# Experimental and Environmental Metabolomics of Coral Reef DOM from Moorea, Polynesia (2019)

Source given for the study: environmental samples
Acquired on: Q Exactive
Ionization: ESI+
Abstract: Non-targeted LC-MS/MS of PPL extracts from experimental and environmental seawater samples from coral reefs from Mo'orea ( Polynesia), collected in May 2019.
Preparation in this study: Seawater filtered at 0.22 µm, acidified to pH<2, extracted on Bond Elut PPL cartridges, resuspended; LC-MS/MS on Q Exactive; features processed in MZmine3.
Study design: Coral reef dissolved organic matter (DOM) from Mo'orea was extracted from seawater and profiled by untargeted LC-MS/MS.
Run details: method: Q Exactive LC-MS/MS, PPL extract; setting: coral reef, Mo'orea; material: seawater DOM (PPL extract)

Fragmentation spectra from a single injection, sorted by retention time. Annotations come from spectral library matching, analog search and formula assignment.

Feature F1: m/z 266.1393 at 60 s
99.0442:1.39 (C5H7O2+)|111.0442:1.86 (C6H7O2+)|116.1071:2.75 (C6H14NO+)|139.0392:1.45 (C7H7O3+)|176.1072:1.34 (C11H14NO+ (loss of C3H6O3))|206.1177:2.96 (C12H16NO2+ (loss of C2H4O2))|220.0977:1.68 (C12H14NO3+ (loss of C2H6O))|220.1335:2.56 (C13H18NO2+ (loss of CH2O2))|230.1181:1.35 (C14H16NO2+ (loss of 2 H2O))|238.1086:1.60 (C12H16NO4+ (loss of C2H4))|248.0886:4.08|248.1281:6.71 (C14H18NO3+ (loss of H2O))|249.1234:1.89|266.1399:100.00 (C14H20NO4+ (precursor))
Result: The ion is C14H20NO4+. (p = 1.00)

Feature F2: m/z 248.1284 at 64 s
88.0757:1.72 (C4H10NO+)|111.0442:1.45 (C6H7O2+)|132.1020:5.22 (C6H14NO2+)|156.0658:1.42 (C7H10NO3+ (loss of C7H8))|158.1183:1.53|170.0813:1.34 (C8H12NO3+ (loss of C6H6))|188.1071:1.25 (C12H14NO+ (loss of C2H4O2))|202.0864:2.06 (C12H12NO2+ (loss of C2H6O))|202.1225:1.64 (C13H16NO+ (loss of CH2O2))|213.0754:1.76|224.9273:2.17|230.0829:1.64|230.1188:4.57 (C14H16NO2+ (loss of H2O))|248.1286:100.00 (C14H18NO3+ (precursor))
Result: The ion is C14H18NO3+. (p = 0.98).
Chance of each structure for C14H17NO3 [M+H]+: O=C1C=C2C(CCN3C(=O)CC4CCCCC243)O1 (0.14) | O=C1OCC2=C1C13CCCCC1CC(=O)N3CC2 (0.06) | O=C1CCC23C4=C(CCN2CCC3C1)COC4=O (0.05) | none of these (0.75)

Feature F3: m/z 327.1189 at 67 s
110.0602:14.16 (C6H8NO+)|220.0970:15.21 (C12H14NO3+)|263.1024:24.71 (C13H15N2O4+ (loss of CH2O2 + H2O))|264.0839:16.97|265.1185:17.98 (C13H17N2O4+ (loss of CH2O3))|281.1132:34.17 (C13H17N2O5+ (loss of CH2O2))|291.0975:31.16 (C14H15N2O5+ (loss of 2 H2O))|291.1332:16.54|292.0829:18.03|309.1085:80.93 (C14H17N2O6+ (loss of H2O))|309.1459:44.18|310.0938:35.57|310.1312:21.67|327.1194:100.00 (C14H19N2O7+ (precursor))
Result: The ion is C14H19N2O7+. (p = 0.95)

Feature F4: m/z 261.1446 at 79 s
99.0440:5.74 (C5H7O2+)|111.0443:4.70 (C6H7O2+)|125.0712:17.77 (C6H9N2O+)|139.0867:45.43 (C7H11N2O+)|140.0707:9.52 (C7H10NO2+)|163.0867:10.97 (C9H11N2O+ (loss of C2H10O4))|167.0818:4.85 (C8H11N2O2+ (loss of C3H10O3))|171.1137:4.55 (C8H15N2O2+ (loss of C3H6O3))|172.0427:10.77|181.0976:20.89 (C9H13N2O2+ (loss of C2H8O3))|201.1237:39.65 (C9H17N2O3+ (loss of C2H4O2))|219.1343:100.00 (C9H19N2O4+ (loss of C2H2O))|243.1344:25.24 (C11H19N2O4+ (loss of H2O))|261.1440:20.45 (C11H21N2O5+ (precursor))
Result: The ion is C11H21N2O5+. (p = 0.98)

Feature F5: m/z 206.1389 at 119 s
76.0760:100.00 (C3H10NO+)|85.0650:6.79 (C5H9O+)|95.0492:7.70 (C6H7O+)|102.0550:23.05 (C4H8NO2+)|103.0754:6.41 (C5H11O2+)|153.0913:7.77|160.0748:9.09|160.1120:9.17|162.0913:7.81|170.1176:20.00 (C9H16NO2+ (loss of 2 H2O))|188.1075:21.87|188.1282:45.26 (C9H18NO3+ (loss of H2O))|188.1438:7.28|206.1378:67.47 (C9H20NO4+ (precursor))
Result: Level 3: C9H19NO4 | [M+H]+ | Dexpanthenol or isomer | CC(C)(CO)C(O)C(=O)NCCCO. (Fatty Acyls)

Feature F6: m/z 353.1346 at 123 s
246.1125:10.36 (C14H16NO3+)|275.1015:10.32|289.1171:20.22|290.1045:14.89|291.1348:10.13 (C15H19N2O4+ (loss of CH2O3))|293.1134:11.40 (C14H17N2O5+ (loss of C2H4O2))|307.1292:17.09 (C15H19N2O5+ (loss of CH2O2))|317.1128:20.44 (C16H17N2O5+ (loss of 2 H2O))|318.0962:14.06|335.0870:10.73|335.1247:77.06 (C16H19N2O6+ (loss of H2O))|335.1613:12.86|336.1128:22.58|353.1353:100.00 (C16H21N2O7+ (precursor))
Result: The ion is C16H21N2O7+. (p = 0.99)

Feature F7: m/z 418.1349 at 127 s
83.0493:4.74 (C5H7O+)|101.0598:20.48 (C5H9O2+)|111.0441:48.41 (C6H7O2+)|129.0547:55.32|147.0653:28.44|183.1017:25.34 (C10H15O3+)|201.1123:100.00 (C10H17O4+)|255.1594:5.73 (C14H23O4+)|329.1601:11.05|401.2174:27.69
Result: Best ion formula, uncertain: C17H24NO11+. (p = 0.58)

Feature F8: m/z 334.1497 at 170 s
83.0494:53.51 (C5H7O+)|86.0602:95.69|111.0443:63.95 (C6H7O2+)|125.0598:100.00 (C7H9O2+)|128.0708:65.87|142.0865:55.95|184.0970:48.61 (C9H14NO3+)|202.1077:57.20 (C9H16NO4+)|235.0967:44.82 (C13H15O4+ (loss of CH9NO4))|253.1074:53.06 (C13H17O5+ (loss of CH7NO3))|281.1022:73.28 (C14H17O6+ (loss of 2 H2O + NH3))|299.0765:37.58|299.1127:67.22 (C14H19O7+ (loss of H2O + NH3))|316.1569:40.71
Result: The ion is C14H24NO8+. (p = 0.91)
